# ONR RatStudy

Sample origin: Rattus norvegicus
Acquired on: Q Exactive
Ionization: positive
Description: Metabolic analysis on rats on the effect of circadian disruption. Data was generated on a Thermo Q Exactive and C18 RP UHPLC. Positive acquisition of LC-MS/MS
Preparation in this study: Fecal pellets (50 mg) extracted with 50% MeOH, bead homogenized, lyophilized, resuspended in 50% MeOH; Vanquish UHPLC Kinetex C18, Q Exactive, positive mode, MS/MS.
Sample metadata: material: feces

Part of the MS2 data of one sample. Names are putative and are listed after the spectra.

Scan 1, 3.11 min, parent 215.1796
{"msms": [[55.055, 62, "C4H7+"], [81.070, 44, "C6H9+"], [83.086, 337, "C6H11+"], [91.054, 34], [95.086, 46, "C7H11+"], [97.101, 42, "C7H13+"], [105.070, 88, "C8H9+"], [119.086, 71, "C9H11+"], [133.101, 999, "C10H13+"], [134.104, 108], [145.101, 107, "C11H13+"], [147.117, 206, "C11H15+"], [159.117, 212, "C12H15+"], [173.132, 41, "C13H17+"], [182.096, 65], [196.093, 31], [205.099, 73], [215.180, 868, "C16H23+ (precursor)"]]}
Scan 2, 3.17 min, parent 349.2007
{"msms": [[81.070, 405, "C6H9+"], [95.086, 534, "C7H11+"], [107.086, 413, "C8H11+"], [109.101, 359, "C8H13+"], [119.086, 352, "C9H11+"], [121.065, 448, "C8H9O+"], [121.101, 401], [133.101, 316, "C10H13+"], [145.101, 357, "C11H13+"], [147.117, 506, "C11H15+"], [267.174, 523, "C19H23O+"], [267.210, 394], [285.185, 941, "C19H25O2+"], [285.220, 333], [303.196, 504, "C19H27O3+"], [331.190, 973, "C20H27O4+"], [331.227, 330], [349.200, 999, "C20H29O5+ (precursor)"]]}
Scan 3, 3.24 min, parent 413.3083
{"msms": [[81.070, 751, "C6H9+"], [95.086, 482, "C7H11+"], [99.080, 335, "C6H11O+"], [107.086, 455, "C8H11+"], [109.101, 999, "C8H13+"], [145.101, 372, "C11H13+"], [147.117, 326, "C11H15+"], [157.101, 312, "C12H13+"], [159.117, 340, "C12H15+"], [189.112, 356], [251.180, 397, "C19H23+"], [269.190, 599, "C19H25O+"], [313.180, 356, "C20H25O3+"], [315.195, 402, "C20H27O3+"], [367.158, 359], [377.285, 497, "C27H37O+"], [395.295, 779, "C27H39O2+"], [413.305, 885, "C27H41O3+ (precursor)"]]}
Scan 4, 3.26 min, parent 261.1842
{"msms": [[81.070, 113, "C6H9+"], [83.086, 119, "C6H11+"], [107.086, 63, "C8H11+"], [121.101, 57], [133.101, 257, "C10H13+"], [145.101, 71, "C11H13+"], [147.117, 86, "C11H15+"], [151.112, 73, "C10H15O+"], [159.117, 425, "C12H15+"], [160.120, 64], [179.107, 137, "C11H15O2+"], [187.148, 56, "C14H19+"], [193.122, 76, "C12H17O2+"], [205.123, 61, "C13H17O2+"], [215.180, 999, "C16H23+"], [216.183, 192], [243.175, 110, "C17H23O+"], [261.185, 445, "C17H25O2+ (precursor)"]]}
Scan 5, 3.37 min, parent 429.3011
{"msms": [[69.070, 415, "C5H9+"], [81.070, 958, "C6H9+"], [93.070, 492, "C7H9+"], [95.086, 859, "C7H11+"], [99.081, 449], [107.086, 745, "C8H11+"], [109.101, 909, "C8H13+"], [119.086, 579, "C9H11+"], [121.101, 621], [133.101, 599, "C10H13+"], [145.101, 534, "C11H13+"], [147.117, 480, "C11H15+"], [157.101, 533, "C12H13+"], [159.117, 534, "C12H15+"], [171.117, 413, "C13H15+"], [393.279, 491], [411.290, 999], [429.303, 905, "C27H41O4+ (precursor)"]]}
Scan 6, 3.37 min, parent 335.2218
{"msms": [[81.070, 254, "C6H9+"], [93.070, 310, "C7H9+"], [95.086, 359, "C7H11+"], [107.086, 284, "C8H11+"], [109.101, 253, "C8H13+"], [121.101, 317], [131.086, 277, "C10H11+"], [133.101, 262, "C10H13+"], [147.117, 384, "C11H15+"], [159.117, 282, "C12H15+"], [253.195, 401, "C19H25+"], [258.168, 330], [271.205, 747, "C19H27O+"], [289.215, 999, "C19H29O2+"], [290.219, 235], [299.200, 268, "C20H27O2+"], [317.211, 488, "C20H29O3+"], [335.222, 411, "C20H31O4+ (precursor)"]]}
Scan 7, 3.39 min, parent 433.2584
{"msms": [[81.070, 643, "C6H9+"], [93.070, 494, "C7H9+"], [95.086, 956, "C7H11+"], [107.086, 629, "C8H11+"], [109.101, 764, "C8H13+"], [119.085, 477, "C9H11+"], [121.101, 612], [133.101, 487, "C10H13+"], [145.101, 534, "C11H13+"], [147.117, 409, "C11H15+"], [157.101, 437, "C12H13+"], [159.117, 490, "C12H15+"], [166.086, 409], [266.102, 581], [308.112, 846], [379.227, 471, "C25H31O3+"], [397.237, 999, "C25H33O4+"], [415.248, 999, "C25H35O5+"]]}
Scan 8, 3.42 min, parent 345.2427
{"msms": [[95.086, 126, "C7H11+"], [107.086, 141, "C8H11+"], [121.101, 190], [133.101, 135, "C10H13+"], [145.101, 140, "C11H13+"], [147.117, 229, "C11H15+"], [159.117, 352, "C12H15+"], [161.133, 223, "C12H17+"], [173.133, 192, "C13H17+"], [253.195, 698, "C19H25+"], [254.199, 182], [271.205, 203, "C19H27O+"], [281.226, 228, "C21H29+"], [299.236, 245, "C21H31O+"], [309.221, 215, "C22H29O+"], [327.232, 999, "C22H31O2+"], [328.235, 264], [345.243, 240, "C22H33O3+ (precursor)"]]}
Scan 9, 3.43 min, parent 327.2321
{"msms": [[81.070, 173, "C6H9+"], [93.070, 137, "C7H9+"], [95.086, 179, "C7H11+"], [107.086, 170, "C8H11+"], [121.101, 151], [131.086, 152, "C10H11+"], [133.101, 137, "C10H13+"], [145.101, 174, "C11H13+"], [147.117, 159, "C11H15+"], [159.117, 264, "C12H15+"], [161.133, 150, "C12H17+"], [173.133, 148, "C13H17+"], [202.084, 293], [253.195, 589, "C19H25+"], [254.199, 165], [281.227, 131, "C21H29+"], [309.223, 185, "C22H29O+"], [327.231, 999, "C22H31O2+ (precursor)"]]}
Scan 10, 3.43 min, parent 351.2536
{"msms": [[81.070, 370, "C6H9+"], [95.086, 419, "C7H11+"], [107.086, 559, "C8H11+"], [121.101, 424], [133.101, 428, "C10H13+"], [145.101, 351, "C11H13+"], [147.117, 664, "C11H15+"], [159.117, 451, "C12H15+"], [175.112, 345, "C12H15O+"], [269.190, 751, "C19H25O+"], [279.210, 400, "C21H27+"], [297.220, 824, "C21H29O+"], [303.195, 622, "C19H27O3+"], [315.195, 399], [315.232, 999, "C21H31O2+"], [333.205, 588], [333.243, 678, "C21H33O3+"], [351.254, 510, "C21H35O4+ (precursor)"]]}
Scan 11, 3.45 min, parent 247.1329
{"msms": [[99.044, 567, "C5H7O2+"], [101.060, 127, "C5H9O2+"], [119.086, 174, "C9H11+"], [133.065, 180, "C9H9O+"], [145.065, 118, "C10H9O+"], [149.060, 129, "C9H9O2+"], [159.117, 274, "C12H15+"], [169.101, 134, "C13H13+"], [173.096, 92, "C12H13O+"], [173.133, 99, "C13H17+"], [183.117, 127, "C14H15+"], [185.096, 259, "C13H13O+"], [187.112, 586, "C13H15O+"], [201.127, 450, "C14H17O+"], [211.112, 149, "C15H15O+"], [229.122, 999, "C15H17O2+"], [230.126, 180], [247.133, 741, "C15H19O3+ (precursor)"]]}
Scan 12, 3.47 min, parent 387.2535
{"msms": [[81.070, 286, "C6H9+"], [95.086, 281, "C7H11+"], [107.086, 264, "C8H11+"], [119.086, 262, "C9H11+"], [145.101, 293, "C11H13+"], [147.117, 321, "C11H15+"], [157.101, 378, "C12H13+"], [159.117, 416, "C12H15+"], [209.133, 255, "C16H17+"], [253.195, 531, "C19H25+"], [327.232, 797, "C22H31O2+"], [328.235, 293], [333.222, 290, "C24H29O+"], [345.243, 291, "C22H33O3+"], [351.232, 726, "C24H31O2+"], [369.243, 853, "C24H33O3+"], [370.246, 283], [387.253, 999, "C24H35O4+ (precursor)"]]}
Scan 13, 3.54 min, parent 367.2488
{"msms": [[81.070, 153, "C6H9+"], [95.086, 183, "C7H11+"], [107.086, 181, "C8H11+"], [109.101, 170, "C8H13+"], [133.101, 146, "C10H13+"], [145.101, 145, "C11H13+"], [147.117, 174, "C11H15+"], [159.117, 160, "C12H15+"], [175.112, 157, "C12H15O+"], [269.190, 236, "C19H25O+"], [285.185, 260, "C19H25O2+"], [287.200, 158, "C19H27O2+"], [295.205, 186, "C21H27O+"], [303.195, 159, "C19H27O3+"], [313.215, 330, "C21H29O2+"], [331.227, 999, "C21H31O3+"], [332.230, 236], [367.250, 154, "C21H35O5+ (precursor)"]]}
Scan 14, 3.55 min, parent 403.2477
{"msms": [[93.070, 59, "C7H9+"], [95.086, 57, "C7H11+"], [107.086, 48, "C8H11+"], [135.080, 70, "C9H11O+"], [201.127, 57, "C14H17O+"], [227.143, 52, "C16H19O+"], [241.123, 52, "C16H17O2+"], [255.138, 76, "C17H19O2+"], [273.148, 112, "C17H21O3+"], [321.222, 51, "C23H29O+"], [339.232, 72, "C23H31O2+"], [349.217, 131, "C24H29O2+"], [357.243, 54, "C23H33O3+"], [367.227, 372, "C24H31O3+"], [368.231, 106], [385.237, 411, "C24H33O4+"], [386.241, 113], [403.248, 999, "C24H35O5+ (precursor)"]]}
Scan 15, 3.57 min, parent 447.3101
{"msms": [[69.070, 305, "C5H9+"], [81.070, 765, "C6H9+"], [93.070, 342, "C7H9+"], [95.086, 642, "C7H11+"], [99.081, 479, "C6H11O+"], [107.086, 515, "C8H11+"], [109.101, 776, "C8H13+"], [121.101, 370], [133.101, 328, "C10H13+"], [145.101, 375, "C11H13+"], [147.117, 403, "C11H15+"], [159.117, 339, "C12H15+"], [313.215, 453, "C21H29O2+"], [393.280, 375, "C27H37O2+"], [403.248, 767, "C24H35O5+"], [411.290, 929, "C27H39O3+"], [429.302, 999, "C27H41O4+"], [430.305, 338]]}
Scan 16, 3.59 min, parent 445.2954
{"msms": [[81.070, 523, "C6H9+"], [93.070, 335, "C7H9+"], [95.086, 510, "C7H11+"], [107.086, 481, "C8H11+"], [109.101, 589, "C8H13+"], [119.086, 337, "C9H11+"], [121.101, 348], [147.117, 351, "C11H15+"], [157.101, 372, "C12H13+"], [159.117, 339, "C12H15+"], [185.132, 403, "C14H17+"], [263.163, 516, "C16H23O3+"], [403.246, 983, "C24H35O5+"], [404.249, 369], [409.272, 480, "C27H37O3+"], [427.284, 899, "C27H39O4+"], [428.286, 333], [445.296, 999, "C27H41O5+ (precursor)"]]}
Scan 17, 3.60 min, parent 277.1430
{"msms": [[93.070, 94, "C7H9+"], [139.075, 110, "C8H11O2+"], [151.075, 106, "C9H11O2+"], [165.091, 273, "C10H13O2+"], [189.091, 246, "C12H13O2+"], [189.127, 106, "C13H17O+"], [203.107, 161, "C13H15O2+"], [213.127, 128, "C15H17O+"], [215.107, 216, "C14H15O2+"], [217.122, 205, "C14H17O2+"], [226.099, 77], [231.138, 999, "C15H19O2+"], [232.141, 178], [241.122, 333, "C16H17O2+"], [242.126, 67], [259.133, 744, "C16H19O3+"], [260.136, 148], [277.143, 299, "C16H21O4+ (precursor)"]]}
Scan 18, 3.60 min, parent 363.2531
{"msms": [[105.070, 191, "C8H9+"], [121.101, 152], [133.101, 197, "C10H13+"], [145.101, 162, "C11H13+"], [147.117, 151, "C11H15+"], [159.117, 488, "C12H15+"], [161.133, 177, "C12H17+"], [173.132, 137, "C13H17+"], [253.195, 520], [271.205, 320], [281.226, 165], [299.236, 255, "C21H31O+"], [309.221, 211, "C22H29O+"], [327.232, 999, "C22H31O2+"], [328.235, 268], [345.243, 702, "C22H33O3+"], [346.246, 208], [363.253, 158, "C22H35O4+ (precursor)"]]}
Scan 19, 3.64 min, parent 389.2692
{"msms": [[81.070, 214, "C6H9+"], [95.086, 228, "C7H11+"], [105.070, 152, "C8H9+"], [107.086, 228, "C8H11+"], [119.086, 157, "C9H11+"], [133.101, 165, "C10H13+"], [145.101, 174, "C11H13+"], [147.117, 228, "C11H15+"], [157.101, 319, "C12H13+"], [159.117, 312, "C12H15+"], [187.148, 151, "C14H19+"], [335.237, 251, "C24H31O+"], [353.248, 895, "C24H33O2+"], [354.251, 236], [370.246, 149], [371.258, 999, "C24H35O3+"], [372.261, 301], [389.269, 297, "C24H37O4+ (precursor)"]]}
Scan 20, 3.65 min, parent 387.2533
{"msms": [[81.070, 186, "C6H9+"], [93.070, 150, "C7H9+"], [95.086, 184, "C7H11+"], [107.086, 177, "C8H11+"], [119.086, 183, "C9H11+"], [121.101, 143], [155.086, 311, "C12H11+"], [157.101, 999, "C12H13+"], [159.117, 213, "C12H15+"], [185.132, 145, "C14H17+"], [197.133, 211, "C15H17+"], [209.133, 159, "C16H17+"], [333.222, 150, "C24H29O+"], [351.232, 676, "C24H31O2+"], [352.236, 207], [369.243, 853, "C24H33O3+"], [370.246, 279], [387.252, 487, "C24H35O4+ (precursor)"]]}

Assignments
1 (215.1796): Composition C16H23+; not identified further.
2 (349.2007): Composition C20H29O5+; not identified further.
3 (413.3083): Composition C27H41O3+; not identified further.
Chance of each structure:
- Calcipotriol, C=C1C(=CC=C2CCCC3(C)C2CCC3C(C)C=CC(O)C2CC2)CC(O)CC1O as [M+H]+: 0.11
- CC(C)(O)CCC(O)C(C)(O)C1CCC2=C3C=CC4CC(O)C(O)CC4(C)C3CCC21C as [M+H-2H2O]+: 0.05
- CC(C)(O)CC=CC(C)(O)C1CCC2(O)C3=CCC4CC(O)C(O)CC4(C)C3CCC12C as [M+H-2H2O]+: 0.04
- none of these: 0.80
4 (261.1842): Composition C17H25O2+; not identified further.
5 (429.3011): Level 3: related to the [M+H-2H2O]+ ion of cholic acid, CC(CCC(=O)O)C1CCC2C3C(O)CC4CC(O)CCC4(C)C3CC(O)C12C, with +C3H4O (+56.0262 Da). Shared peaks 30, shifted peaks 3. That gives C27H41O4+. Treat the relationship as a lead only.
6 (335.2218): Ion C20H31O4+, likely [M+H]+ of C20H30O4; structure open.
Chance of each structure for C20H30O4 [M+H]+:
- C=CC1(C)CC(O)C2(CCC3C(C)(C(=O)O)CCCC3(C)C2=O)C1: 0.18
- Agathic acid, C=C1CCC2C(C)(C(=O)O)CCCC2(C)C1CCC(C)=CC(=O)O: 0.12
- CC1(C(=O)O)CCCC2(C)C3CCC4CC3(CCC12)CC4C(=O)O: 0.11
- none of these: 0.59
7 (433.2584): Tentative composition C25H37O6+.
8 (345.2427): Level 3: related to the [M+H-H2O]+ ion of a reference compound, CC1(C(=O)O)CCCC2(C)C1CCC13CC(CCC21)C1(CO)OC31, with +C2H4 (+28.0313 Da). (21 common, 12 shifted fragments) That gives C22H33O3+. The link is tentative. May be an in-source fragment of 12.
9 (327.2321): Composition C22H31O2+; not identified further. Likely class: Steroids and steroid derivatives.
10 (351.2536): Composition C21H35O4+; not identified further. Likely class: Steroids and steroid derivatives.
11 (247.1329): Composition C15H19O3+; not identified further.
12 (387.2535): Composition C24H35O4+; not identified further. Likely class: Steroids and steroid derivatives.
13 (367.2488): Composition C21H35O5+; not identified further. Likely class: Steroids and steroid derivatives.
14 (403.2477): Composition C24H35O5+; not identified further.
15 (447.3101): Composition C27H43O5+; not identified further.
16 (445.2954): Tentative composition C27H41O5+.
17 (277.1430): Ion C16H21O4+, likely [M+H]+ of C16H20O4; structure open.
Chance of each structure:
- CC1=C(C)C(=O)C(CCC2(C)CCC(=O)O2)=C(C)C1=O as [M+H]+: 0.21
- CC(=CCC1=C(C)C(=O)C(C)=C(C)C1=O)CCC(=O)O as [M+H]+: 0.16
- Tocopheronic acid, CC1=C(C)C(=O)C(CCC(C)(O)CCC(=O)O)=C(C)C1=O as [M+H-H2O]+: 0.07
- none of these: 0.56
18 (363.2531): Level 3: related to the [M+H-H2O]+ ion of aphidicolin, CC1(CO)C(O)CCC2(C)C1CCC1CC3CC12CCC3(O)CO, with +C2H2O (+42.0106 Da). (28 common, 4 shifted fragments) That gives C22H35O4+. The scaffold is a hypothesis.
19 (389.2692): Composition C24H37O4+; not identified further. Likely class: Steroids and steroid derivatives.
20 (387.2533): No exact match. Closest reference: Gitoxigenin, CC12CCC(O)CC1CCC1C2CCC2(C)C(C3=CC(=O)OC3)C(O)CC12O ([M+H-H2O]+ 373.2373), shifted by +14.0157 (+CH2). 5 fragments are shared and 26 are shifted. Ion formula C24H35O4+. The scaffold is a hypothesis.
